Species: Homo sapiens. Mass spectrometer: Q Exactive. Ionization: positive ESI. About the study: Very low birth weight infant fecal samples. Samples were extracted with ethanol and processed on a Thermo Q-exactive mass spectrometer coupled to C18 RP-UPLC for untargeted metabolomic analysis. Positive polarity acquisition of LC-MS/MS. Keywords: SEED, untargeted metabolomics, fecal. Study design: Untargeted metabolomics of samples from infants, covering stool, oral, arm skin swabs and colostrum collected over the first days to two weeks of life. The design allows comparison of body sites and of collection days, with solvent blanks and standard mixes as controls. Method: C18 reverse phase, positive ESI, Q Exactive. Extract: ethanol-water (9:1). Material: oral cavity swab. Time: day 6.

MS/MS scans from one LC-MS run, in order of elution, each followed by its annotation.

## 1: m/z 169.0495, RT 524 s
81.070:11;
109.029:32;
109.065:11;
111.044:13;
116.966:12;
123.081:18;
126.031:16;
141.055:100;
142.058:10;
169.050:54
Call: C8H9O4+; most likely C8H8O4 as [M+H]+. No structure assigned. Confidence 0.96.
Fragment ions: 81.070 = C6H9+ (C2O4 lost); 109.029 = C6H5O2+ (C2H4O2 lost); 111.044 = C6H7O2+ (C2H2O2 lost); 126.031 = C6H6O3+•; 141.055 = C7H9O3+ (CO lost); 169.050 = C8H9O4+ (precursor)
Ranked candidates for C8H8O4 [M+H]+: 0.18 2,6-Dimethoxyquinone, COC1=CC(=O)C=C(OC)C1=O; 0.14 2,5-Dimethoxy-1,4-benzoquinone, COC1=CC(=O)C(OC)=CC1=O; 0.05 4,5-dimethoxycyclohexa-3,5-diene-1,2-dione, COC1=CC(=O)C(=O)C=C1OC; 0.04 3,5-dimethoxycyclohexa-3,5-diene-1,2-dione, COC1=CC(=O)C(=O)C(OC)=C1; 0.59 other

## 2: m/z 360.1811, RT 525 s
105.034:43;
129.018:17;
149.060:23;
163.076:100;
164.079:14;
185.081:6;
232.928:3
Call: C20H26NO5+; most likely C20H22O5 as [M+NH4]+. No structure assigned. Likely class: Benzene and substituted derivatives. Confidence 0.95.
Fragment ions: 105.034 = C7H5O+; 129.018 = C5H5O4+; 149.060 = C9H9O2+; 163.076 = C10H11O2+; 185.081 = C9H13O4+
Ranked candidates for C20H22O5 [M+NH4]+: 0.30 Di(propylene glycol) dibenzoate, CC(COCC(C)OC(=O)c1ccccc1)OC(=O)c1ccccc1; 0.14 2-(2-benzoyloxypropoxy)propyl benzoate, CC(COC(=O)c1ccccc1)OCC(C)OC(=O)c1ccccc1; 0.08 3-(3-benzoyloxypropoxy)propyl benzoate, O=C(OCCCOCCCOC(=O)c1ccccc1)c1ccccc1; 0.07 2-(1-benzoyloxypropan-2-yloxy)propyl benzoate, CC(COC(=O)c1ccccc1)OC(C)COC(=O)c1ccccc1; 0.41 other

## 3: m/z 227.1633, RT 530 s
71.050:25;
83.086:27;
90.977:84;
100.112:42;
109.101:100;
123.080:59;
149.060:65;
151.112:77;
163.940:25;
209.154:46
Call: C13H23O3+; most likely C13H22O3 as [M+H]+. No structure assigned. Confidence 0.94.
Fragment ions: 71.050 = C4H7O+; 83.086 = C6H11+; 109.101 = C8H13+; 151.112 = C10H15O+ (C3H8O2 lost); 209.154 = C13H21O2+ (H2O lost)

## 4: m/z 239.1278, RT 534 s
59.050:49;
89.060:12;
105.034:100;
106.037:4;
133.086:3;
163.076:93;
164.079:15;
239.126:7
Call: C13H19O4+; most likely C13H18O4 as [M+H]+. No structure assigned. Confidence 0.98.
Fragment ions: 59.050 = C3H7O+; 89.060 = C4H9O2+; 105.034 = C7H5O+; 163.076 = C10H11O2+ (C3H8O2 lost); 239.126 = C13H19O4+ (precursor)
Ranked candidates for C13H18O4 [M+H]+: 0.14 2-[2-(2-methoxyethoxy)ethoxy]-1-phenylethanone, COCCOCCOCC(=O)c1ccccc1; 0.09 1-(2-hydroxypropoxy)propan-2-yl benzoate, CC(O)COCC(C)OC(=O)c1ccccc1; 0.77 other

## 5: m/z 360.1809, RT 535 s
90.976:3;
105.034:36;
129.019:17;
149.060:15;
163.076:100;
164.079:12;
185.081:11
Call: C20H26NO5+; most likely C20H22O5 as [M+NH4]+. No structure assigned. Likely class: Benzene and substituted derivatives. Confidence 0.95.
Fragment ions: 105.034 = C7H5O+; 129.019 = C5H5O4+; 149.060 = C9H9O2+; 163.076 = C10H11O2+; 185.081 = C9H13O4+
Ranked candidates for C20H22O5 [M+NH4]+: 0.30 Di(propylene glycol) dibenzoate, CC(COCC(C)OC(=O)c1ccccc1)OC(=O)c1ccccc1; 0.14 2-(2-benzoyloxypropoxy)propyl benzoate, CC(COC(=O)c1ccccc1)OCC(C)OC(=O)c1ccccc1; 0.08 3-(3-benzoyloxypropoxy)propyl benzoate, O=C(OCCCOCCCOC(=O)c1ccccc1)c1ccccc1; 0.07 2-(1-benzoyloxypropan-2-yloxy)propyl benzoate, CC(COC(=O)c1ccccc1)OC(C)COC(=O)c1ccccc1; 0.41 other

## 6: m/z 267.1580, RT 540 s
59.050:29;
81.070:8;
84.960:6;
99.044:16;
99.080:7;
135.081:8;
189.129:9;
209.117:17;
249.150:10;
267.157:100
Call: Best ion formula, uncertain: C15H23O4+. Confidence 0.75.
Fragment ions: 59.050 = C3H7O+; 81.070 = C6H9+; 99.044 = C5H7O2+; 99.080 = C6H11O+; 189.129 = C13H17O+ (C2H6O3 lost); 209.117 = C12H17O3+ (C3H6O lost); 249.150 = C15H21O3+ (H2O lost); 267.157 = C15H23O4+ (precursor)
